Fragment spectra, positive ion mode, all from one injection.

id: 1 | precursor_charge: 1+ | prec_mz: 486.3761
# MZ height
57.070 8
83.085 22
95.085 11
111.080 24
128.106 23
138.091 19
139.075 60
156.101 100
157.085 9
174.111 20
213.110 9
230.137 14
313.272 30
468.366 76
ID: Likely formula C27H51NO6 ([M+H]+, ion C27H52NO6+). Likely class: Glycerolipids. tR 671 s.
Peaks:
468.366: C27H50NO5+ loss of H2O
313.272: C19H37O3+ loss of C8H15NO3
230.137: C11H20NO4+
213.110: C11H17O4+
174.111: C8H16NO3+
157.085: C8H13O3+
156.101: C8H14NO2+
139.075: C8H11O2+
138.091: C8H12NO+
128.106: C7H14NO+
111.080: C7H11O+
95.085: C7H11+
83.085: C6H11+
57.070: C4H9+

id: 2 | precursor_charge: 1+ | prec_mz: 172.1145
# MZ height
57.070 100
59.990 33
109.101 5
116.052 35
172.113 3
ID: Likely formula C9H17NS ([M+H]+, ion C9H18NS+). tR 676 s.
Peaks:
172.113: precursor
116.052: C5H10NS+ loss of C4H8
109.101: C8H13+ loss of CH5NS
59.990: CH2NS+ loss of C8H16
57.070: C4H9+ loss of C5H9NS
Ranked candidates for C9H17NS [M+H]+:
1-isothiocyanato-2,4,4-trimethylpentane, CC(CN=C=S)CC(C)(C)C: 12%
1-isothiocyanatooctane, CCCCCCCCN=C=S: 11%
CC(C)CCCCCN=C=S (in silico): 9%
1-isothiocyanato-2-methylheptane, CCCCCC(C)CN=C=S: 3%
none of these: 65%

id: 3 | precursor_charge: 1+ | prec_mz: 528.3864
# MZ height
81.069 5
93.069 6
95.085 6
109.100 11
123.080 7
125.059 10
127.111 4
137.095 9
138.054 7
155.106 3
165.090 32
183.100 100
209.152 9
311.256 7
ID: Likely formula C29H50O7 ([M+NH4]+, ion C29H54NO7+). tR 688 s.
Peaks:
311.256: C19H35O3+
209.152: C13H21O2+
183.100: C10H15O3+
165.090: C10H13O2+
137.095: C9H13O+
125.059: C7H9O2+
123.080: C8H11O+
109.100: C8H13+
95.085: C7H11+
93.069: C7H9+
81.069: C6H9+

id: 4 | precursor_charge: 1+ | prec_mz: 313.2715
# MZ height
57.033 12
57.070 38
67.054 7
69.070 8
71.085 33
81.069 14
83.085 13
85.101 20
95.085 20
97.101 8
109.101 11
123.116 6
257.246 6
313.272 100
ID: Composition C19H37O3+; not identified further. tR 682 s.
Peaks:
313.272: precursor
257.246: C16H33O2+ loss of C3H4O
123.116: C9H15+ loss of C10H22O3
109.101: C8H13+
97.101: C7H13+
95.085: C7H11+
85.101: C6H13+
83.085: C6H11+
81.069: C6H9+
71.085: C5H11+
69.070: C5H9+
67.054: C5H7+
57.070: C4H9+
57.033: C3H5O+

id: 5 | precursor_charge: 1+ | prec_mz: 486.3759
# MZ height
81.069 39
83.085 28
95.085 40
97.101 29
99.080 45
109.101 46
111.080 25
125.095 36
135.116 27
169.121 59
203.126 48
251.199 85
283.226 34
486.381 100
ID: Unassigned. tR 695 s.

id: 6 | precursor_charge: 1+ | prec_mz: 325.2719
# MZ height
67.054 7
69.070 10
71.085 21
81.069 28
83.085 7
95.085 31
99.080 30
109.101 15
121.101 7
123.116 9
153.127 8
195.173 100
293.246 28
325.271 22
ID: Composition C20H37O3+; not identified further. tR 676 s.
Peaks:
325.271: precursor
293.246: C19H33O2+ loss of CH4O
195.173: C13H23O+ loss of C7H14O2
153.127: C10H17O+ loss of C10H20O2
123.116: C9H15+
121.101: C9H13+
109.101: C8H13+
99.080: C6H11O+
95.085: C7H11+
83.085: C6H11+
81.069: C6H9+
71.085: C5H11+
69.070: C5H9+
67.054: C5H7+

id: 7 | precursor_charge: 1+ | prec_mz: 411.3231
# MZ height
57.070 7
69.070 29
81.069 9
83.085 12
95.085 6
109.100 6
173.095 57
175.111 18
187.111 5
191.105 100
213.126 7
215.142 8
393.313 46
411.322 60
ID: Composition C28H43O2+; not identified further. tR 695 s.
Peaks:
411.322: precursor
393.313: C28H41O+ loss of H2O
215.142: C15H19O+ loss of C13H24O
213.126: C15H17O+ loss of C13H26O
191.105: C12H15O2+
187.111: C13H15O+
175.111: C12H15O+
173.095: C12H13O+
109.100: C8H13+
95.085: C7H11+
83.085: C6H11+
81.069: C6H9+
69.070: C5H9+
57.070: C4H9+
Ranked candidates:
C=C(CCC(C)C1CCC2C3=C(CCC21C)C1(C)CCC(O)CC1=CC3=O)C(C)C as [M+H]+ (in silico): 10%
Ergosterol peroxide, CC(C)C(C)C=CC(C)C1CCC2C1(C)CCC1C23C=CC2(CC(O)CCC12C)OO3 as [M+H-H2O]+: 4%
none of these: 86%

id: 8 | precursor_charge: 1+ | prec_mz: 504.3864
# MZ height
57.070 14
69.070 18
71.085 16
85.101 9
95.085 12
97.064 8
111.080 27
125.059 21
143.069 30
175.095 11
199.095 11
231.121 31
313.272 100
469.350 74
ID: Likely formula C27H50O7 ([M+NH4]+, ion C27H54NO7+). Likely class: Glycerolipids. tR 701 s.
Peaks:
469.350: C27H49O6+ loss of H2O + NH3
313.272: C19H37O3+ loss of C8H17NO4
231.121: C11H19O5+
199.095: C10H15O4+
175.095: C8H15O4+
143.069: C7H11O3+
125.059: C7H9O2+
111.080: C7H11O+
97.064: C6H9O+
95.085: C7H11+
85.101: C6H13+
71.085: C5H11+
69.070: C5H9+
57.070: C4H9+

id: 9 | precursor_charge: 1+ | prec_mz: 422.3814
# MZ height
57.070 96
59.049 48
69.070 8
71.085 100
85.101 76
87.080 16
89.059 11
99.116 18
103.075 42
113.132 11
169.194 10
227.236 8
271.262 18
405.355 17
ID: Likely formula C23H48O5 ([M+NH4]+, ion C23H52NO5+). tR 685 s.
Peaks:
405.355: C23H49O5+ loss of NH3
227.236: C15H31O+ loss of C8H21NO4
169.194: C12H25+
113.132: C8H17+
103.075: C5H11O2+
99.116: C7H15+
87.080: C5H11O+
85.101: C6H13+
71.085: C5H11+
69.070: C5H9+
59.049: C3H7O+
57.070: C4H9+

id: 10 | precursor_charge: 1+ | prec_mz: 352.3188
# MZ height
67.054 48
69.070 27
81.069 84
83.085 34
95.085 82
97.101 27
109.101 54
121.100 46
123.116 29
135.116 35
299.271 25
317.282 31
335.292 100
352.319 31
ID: Composition C22H42NO2+; not identified further. tR 671 s.
Peaks:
352.319: precursor
335.292: C22H39O2+ loss of NH3
317.282: C22H37O+ loss of H2O + NH3
299.271: C22H35+ loss of 2 H2O + NH3
135.116: C10H15+
123.116: C9H15+
121.100: C9H13+
109.101: C8H13+
97.101: C7H13+
95.085: C7H11+
83.085: C6H11+
81.069: C6H9+
69.070: C5H9+
67.054: C5H7+

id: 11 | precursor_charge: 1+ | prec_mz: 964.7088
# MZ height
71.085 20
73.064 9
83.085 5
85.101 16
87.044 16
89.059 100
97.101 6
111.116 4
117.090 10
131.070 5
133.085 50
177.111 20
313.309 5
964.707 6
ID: Likely formula C48H98O17 ([M+NH4]+, ion C48H102NO17+). tR 698 s.
Peaks:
964.707: precursor
313.309: C20H41O2+
177.111: C8H17O4+
133.085: C6H13O3+
131.070: C6H11O3+
117.090: C6H13O2+
111.116: C8H15+
97.101: C7H13+
89.059: C4H9O2+
87.044: C4H7O2+
85.101: C6H13+
83.085: C6H11+
73.064: C4H9O+
71.085: C5H11+
Ranked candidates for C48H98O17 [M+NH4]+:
CCCCCCCCCCCCCCCCOCCOCCOCCOCCOCCOCCOCCOCCOCCOCCOCCOCCOCCOCCOCCOCCO: 30%
none of these: 70%

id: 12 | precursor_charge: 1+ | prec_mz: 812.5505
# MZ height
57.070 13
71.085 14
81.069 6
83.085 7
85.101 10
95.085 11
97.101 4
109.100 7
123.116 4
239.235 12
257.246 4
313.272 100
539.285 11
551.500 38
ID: Head-group and chain ions give sulfoquinovosyldiacylglycerol: SQDG 16:0_16:0, C41H78O12S, [M+NH4]+. The spectrum gives chain length, not branching or attachment site. tR 670 s.
Peaks:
551.500: C35H67O4+
539.285: C25H47O10S+
313.272: C19H37O3+
239.235: C16H31O+
123.116: C9H15+
109.100: C8H13+
97.101: C7H13+
95.085: C7H11+
85.101: C6H13+
83.085: C6H11+
81.069: C6H9+
71.085: C5H11+
57.070: C4H9+

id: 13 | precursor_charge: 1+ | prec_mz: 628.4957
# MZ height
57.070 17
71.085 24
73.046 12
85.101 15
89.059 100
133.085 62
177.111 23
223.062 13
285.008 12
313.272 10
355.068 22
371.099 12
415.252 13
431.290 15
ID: Likely formula C32H66O10 ([M+NH4]+, ion C32H70NO10+). tR 673 s.
Peaks:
415.252: C18H39O10+
313.272: C19H37O3+
177.111: C8H17O4+
133.085: C6H13O3+
89.059: C4H9O2+
85.101: C6H13+
71.085: C5H11+
57.070: C4H9+
Ranked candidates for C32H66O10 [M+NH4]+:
CCCCCCCCCCCCCCOCCOCCOCCOCCOCCOCCOCCOCCOCCO: 50%
none of these: 50%

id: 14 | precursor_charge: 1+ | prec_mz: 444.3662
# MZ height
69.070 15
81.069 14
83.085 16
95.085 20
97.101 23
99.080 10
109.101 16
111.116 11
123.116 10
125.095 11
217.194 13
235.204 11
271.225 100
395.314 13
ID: Likely formula C25H46O5 ([M+NH4]+, ion C25H50NO5+). tR 679 s.
Peaks:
395.314: C24H43O4+ loss of CH7NO
271.225: C16H31O3+ loss of C9H19NO2
235.204: C16H27O+
217.194: C16H25+
125.095: C8H13O+
123.116: C9H15+
111.116: C8H15+
109.101: C8H13+
99.080: C6H11O+
97.101: C7H13+
95.085: C7H11+
83.085: C6H11+
81.069: C6H9+
69.070: C5H9+

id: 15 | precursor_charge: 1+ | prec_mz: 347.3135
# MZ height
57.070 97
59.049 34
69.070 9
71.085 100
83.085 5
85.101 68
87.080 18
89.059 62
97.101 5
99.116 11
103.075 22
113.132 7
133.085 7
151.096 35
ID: Likely formula C20H42O4 ([M+H]+, ion C20H43O4+). tR 673 s.
Peaks:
151.096: C6H15O4+ loss of C14H28
113.132: C8H17+
103.075: C5H11O2+
99.116: C7H15+
97.101: C7H13+
87.080: C5H11O+
85.101: C6H13+
83.085: C6H11+
71.085: C5H11+
69.070: C5H9+
59.049: C3H7O+
57.070: C4H9+

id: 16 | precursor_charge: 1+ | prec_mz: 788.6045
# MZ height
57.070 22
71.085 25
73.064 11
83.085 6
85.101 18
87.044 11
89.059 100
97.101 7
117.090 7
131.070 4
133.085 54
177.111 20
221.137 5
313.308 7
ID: Likely formula C40H82O13 ([M+NH4]+, ion C40H86NO13+). Likely class: Organooxygen compounds. tR 703 s.
Peaks:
313.308: C20H41O2+
221.137: C10H21O5+
177.111: C8H17O4+
133.085: C6H13O3+
117.090: C6H13O2+
97.101: C7H13+
89.059: C4H9O2+
87.044: C4H7O2+
85.101: C6H13+
83.085: C6H11+
73.064: C4H9O+
71.085: C5H11+
57.070: C4H9+
Ranked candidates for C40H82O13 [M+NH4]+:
CCCCCCCCCCCCCCCCOCCOCCOCCOCCOCCOCCOCCOCCOCCOCCOCCOCCO: 30%
none of these: 70%

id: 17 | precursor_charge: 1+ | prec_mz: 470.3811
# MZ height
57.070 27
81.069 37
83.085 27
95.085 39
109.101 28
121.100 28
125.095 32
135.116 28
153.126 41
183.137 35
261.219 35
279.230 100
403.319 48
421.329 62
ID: Likely formula C27H48O5 ([M+NH4]+, ion C27H52NO5+). tR 693 s.
Peaks:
421.329: C26H45O4+ loss of CH7NO
403.319: C26H43O3+ loss of CH9NO2
279.230: C18H31O2+ loss of C9H21NO3
183.137: C11H19O2+
153.126: C10H17O+
135.116: C10H15+
125.095: C8H13O+
121.100: C9H13+
109.101: C8H13+
95.085: C7H11+
83.085: C6H11+
81.069: C6H9+
57.070: C4H9+

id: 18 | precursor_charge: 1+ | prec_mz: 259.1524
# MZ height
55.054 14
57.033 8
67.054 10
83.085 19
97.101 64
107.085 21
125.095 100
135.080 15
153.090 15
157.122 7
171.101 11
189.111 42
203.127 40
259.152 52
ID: Composition C13H23O5+; not identified further. tR 683 s.
Peaks:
259.152: precursor
203.127: C10H19O4+ loss of C3H4O
189.111: C9H17O4+ loss of C4H6O
171.101: C9H15O3+ loss of C4H8O2
157.122: C9H17O2+ loss of C4H6O3
153.090: C9H13O2+ loss of C4H10O3
135.080: C9H11O+ loss of C4H12O4
125.095: C8H13O+ loss of C5H10O4
107.085: C8H11+ loss of C5H12O5
97.101: C7H13+ loss of C6H10O5
83.085: C6H11+ loss of C7H12O5
67.054: C5H7+ loss of C8H16O5
57.033: C3H5O+
55.054: C4H7+

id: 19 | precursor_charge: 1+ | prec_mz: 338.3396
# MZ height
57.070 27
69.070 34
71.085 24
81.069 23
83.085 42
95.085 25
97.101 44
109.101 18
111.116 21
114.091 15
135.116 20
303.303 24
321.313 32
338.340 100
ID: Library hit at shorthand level: FA 22:1 amide | C22H43NO | [M+H]+. tR 688 s.
Peaks:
338.340: precursor
321.313: C22H41O+ loss of NH3
303.303: C22H39+ loss of H2O + NH3
135.116: C10H15+
114.091: C6H12NO+
111.116: C8H15+
109.101: C8H13+
97.101: C7H13+
95.085: C7H11+
83.085: C6H11+
81.069: C6H9+
71.085: C5H11+
69.070: C5H9+
57.070: C4H9+

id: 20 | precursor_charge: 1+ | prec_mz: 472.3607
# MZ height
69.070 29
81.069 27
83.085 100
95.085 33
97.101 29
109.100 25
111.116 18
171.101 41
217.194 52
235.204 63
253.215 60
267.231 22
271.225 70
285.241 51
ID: Tentative composition C26H50NO6+. tR 672 s.
Peaks:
285.241: C17H33O3+ loss of C9H17NO3
271.225: C16H31O3+
267.231: C17H31O2+
253.215: C16H29O2+
235.204: C16H27O+
217.194: C16H25+
171.101: C9H15O3+
111.116: C8H15+
109.100: C8H13+
97.101: C7H13+
95.085: C7H11+
83.085: C6H11+
81.069: C6H9+
69.070: C5H9+

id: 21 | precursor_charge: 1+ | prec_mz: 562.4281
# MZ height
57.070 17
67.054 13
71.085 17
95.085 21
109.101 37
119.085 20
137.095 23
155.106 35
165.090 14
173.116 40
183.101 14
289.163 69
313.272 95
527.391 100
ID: Likely formula C30H56O8 ([M+NH4]+, ion C30H60NO8+). tR 697 s.
Peaks:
527.391: C30H55O7+ loss of H2O + NH3
313.272: C19H37O3+
289.163: C14H25O6+
183.101: C10H15O3+
173.116: C9H17O3+
165.090: C10H13O2+
155.106: C9H15O2+
137.095: C9H13O+
119.085: C9H11+
109.101: C8H13+
95.085: C7H11+
71.085: C5H11+
67.054: C5H7+
57.070: C4H9+

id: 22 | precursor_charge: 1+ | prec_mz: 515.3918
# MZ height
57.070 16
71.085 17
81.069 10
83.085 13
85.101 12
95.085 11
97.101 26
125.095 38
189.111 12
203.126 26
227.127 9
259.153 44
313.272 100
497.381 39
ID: Likely formula C29H54O7 ([M+H]+, ion C29H55O7+). Likely class: Glycerolipids. tR 683 s.
Peaks:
497.381: C29H53O6+ loss of H2O
313.272: C19H37O3+
259.153: C13H23O5+
227.127: C12H19O4+
203.126: C10H19O4+
189.111: C9H17O4+
125.095: C8H13O+
97.101: C7H13+
95.085: C7H11+
85.101: C6H13+
83.085: C6H11+
81.069: C6H9+
71.085: C5H11+
57.070: C4H9+
Ranked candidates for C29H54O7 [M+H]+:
CCCCCCCCCCCCCCCC(=O)OCC(CO)OC(=O)CCCCCCCC(=O)OC (in silico): 6%
CCCCCCCCCCCCCCCC(=O)OC(CO)COC(=O)CCCCCCCC(=O)OC (in silico): 5%
none of these: 89%

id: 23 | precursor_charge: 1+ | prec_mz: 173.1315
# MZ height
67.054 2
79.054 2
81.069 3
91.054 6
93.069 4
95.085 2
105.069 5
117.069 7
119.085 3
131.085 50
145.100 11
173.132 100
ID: Composition C13H17+; not identified further. tR 682 s.
Peaks:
173.132: precursor
145.100: C11H13+ loss of C2H4
131.085: C10H11+ loss of C3H6
119.085: C9H11+ loss of C4H6
117.069: C9H9+ loss of C4H8
105.069: C8H9+ loss of C5H8
95.085: C7H11+ loss of C6H6
93.069: C7H9+ loss of C6H8
91.054: C7H7+ loss of C6H10
81.069: C6H9+ loss of C7H8
79.054: C6H7+ loss of C7H10

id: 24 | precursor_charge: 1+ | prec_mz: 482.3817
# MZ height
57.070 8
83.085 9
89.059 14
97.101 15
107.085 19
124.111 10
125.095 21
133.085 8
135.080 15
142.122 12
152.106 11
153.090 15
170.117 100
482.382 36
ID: Composition C28H52NO5+; not identified further. Another ion of the same compound would help confirm this. tR 676 s.
Peaks:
482.382: precursor
170.117: C9H16NO2+
153.090: C9H13O2+
152.106: C9H14NO+
142.122: C8H16NO+
135.080: C9H11O+
125.095: C8H13O+
124.111: C8H14N+
107.085: C8H11+
97.101: C7H13+
83.085: C6H11+
57.070: C4H9+

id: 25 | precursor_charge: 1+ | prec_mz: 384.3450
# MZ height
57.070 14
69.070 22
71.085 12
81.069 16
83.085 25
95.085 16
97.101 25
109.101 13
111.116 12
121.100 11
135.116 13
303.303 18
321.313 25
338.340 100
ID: Likely formula C23H45NO3 ([M+H]+, ion C23H46NO3+). tR 690 s.
Peaks:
338.340: C22H44NO+ loss of CH2O2
321.313: C22H41O+ loss of CH5NO2
303.303: C22H39+ loss of CH7NO3
135.116: C10H15+
121.100: C9H13+
111.116: C8H15+
109.101: C8H13+
97.101: C7H13+
95.085: C7H11+
83.085: C6H11+
81.069: C6H9+
71.085: C5H11+
69.070: C5H9+
57.070: C4H9+
Ranked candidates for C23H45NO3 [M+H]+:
23-amino-23-oxotricosanoic acid, NC(=O)CCCCCCCCCCCCCCCCCCCCCC(=O)O: 14%
none of these: 86%

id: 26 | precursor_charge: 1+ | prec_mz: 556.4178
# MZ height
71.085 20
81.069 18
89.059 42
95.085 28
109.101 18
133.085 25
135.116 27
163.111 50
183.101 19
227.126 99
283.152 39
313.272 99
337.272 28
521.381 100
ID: Likely formula C31H54O7 ([M+NH4]+, ion C31H58NO7+). Likely class: Glycerolipids. tR 700 s.
Peaks:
521.381: C31H53O6+ loss of H2O + NH3
337.272: C21H37O3+
313.272: C19H37O3+
283.152: C15H23O5+
227.126: C12H19O4+
183.101: C10H15O3+
163.111: C11H15O+
135.116: C10H15+
109.101: C8H13+
95.085: C7H11+
81.069: C6H9+
71.085: C5H11+

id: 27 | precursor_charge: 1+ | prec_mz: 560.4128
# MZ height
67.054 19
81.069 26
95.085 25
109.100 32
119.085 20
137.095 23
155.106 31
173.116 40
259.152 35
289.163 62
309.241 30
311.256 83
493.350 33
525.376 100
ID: Likely formula C30H54O8 ([M+NH4]+, ion C30H58NO8+). tR 675 s.
Peaks:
525.376: C30H53O7+ loss of H2O + NH3
493.350: C29H49O6+ loss of CH9NO2
311.256: C19H35O3+
309.241: C19H33O3+
289.163: C14H25O6+
259.152: C13H23O5+
173.116: C9H17O3+
155.106: C9H15O2+
137.095: C9H13O+
119.085: C9H11+
109.100: C8H13+
95.085: C7H11+
81.069: C6H9+
67.054: C5H7+

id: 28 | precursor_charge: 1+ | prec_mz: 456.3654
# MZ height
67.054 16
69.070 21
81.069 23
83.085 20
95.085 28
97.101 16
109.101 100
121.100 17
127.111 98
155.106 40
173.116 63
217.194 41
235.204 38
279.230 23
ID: Composition C26H50NO5+; not identified further. tR 684 s.
Peaks:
279.230: C18H31O2+ loss of C8H19NO3
235.204: C16H27O+
217.194: C16H25+
173.116: C9H17O3+
155.106: C9H15O2+
127.111: C8H15O+
121.100: C9H13+
109.101: C8H13+
97.101: C7H13+
95.085: C7H11+
83.085: C6H11+
81.069: C6H9+
69.070: C5H9+
67.054: C5H7+

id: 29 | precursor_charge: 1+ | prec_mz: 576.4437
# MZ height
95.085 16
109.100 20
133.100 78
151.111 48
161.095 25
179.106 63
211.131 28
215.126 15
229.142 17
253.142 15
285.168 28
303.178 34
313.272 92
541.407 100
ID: Likely formula C31H58O8 ([M+NH4]+, ion C31H62NO8+). tR 699 s.
Peaks:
541.407: C31H57O7+ loss of H2O + NH3
313.272: C19H37O3+
303.178: C15H27O6+
285.168: C15H25O5+
253.142: C14H21O4+
229.142: C12H21O4+
215.126: C11H19O4+
211.131: C12H19O3+
179.106: C11H15O2+
161.095: C11H13O+
151.111: C10H15O+
133.100: C10H13+
109.100: C8H13+
95.085: C7H11+

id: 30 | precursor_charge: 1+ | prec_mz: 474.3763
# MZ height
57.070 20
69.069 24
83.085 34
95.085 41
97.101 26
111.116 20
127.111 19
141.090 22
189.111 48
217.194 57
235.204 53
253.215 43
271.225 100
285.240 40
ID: Composition C26H52NO6+; not identified further. tR 698 s.
Peaks:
285.240: C17H33O3+ loss of C9H19NO3
271.225: C16H31O3+
253.215: C16H29O2+
235.204: C16H27O+
217.194: C16H25+
189.111: C9H17O4+
141.090: C8H13O2+
127.111: C8H15O+
111.116: C8H15+
97.101: C7H13+
95.085: C7H11+
83.085: C6H11+
69.069: C5H9+
57.070: C4H9+

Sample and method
Listed for the study as a whole: environmental samples, Synechococcus
Mass spectrometer: Q Exactive Plus
Preparation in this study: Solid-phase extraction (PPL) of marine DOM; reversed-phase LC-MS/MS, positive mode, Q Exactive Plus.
Sample metadata: material: algal extract; method: positive mode MS2, Q Exactive Plus
Study: DOM Inter-Laboratory-LCMS-2021-Lab030
Tags: DOM, Interlab study
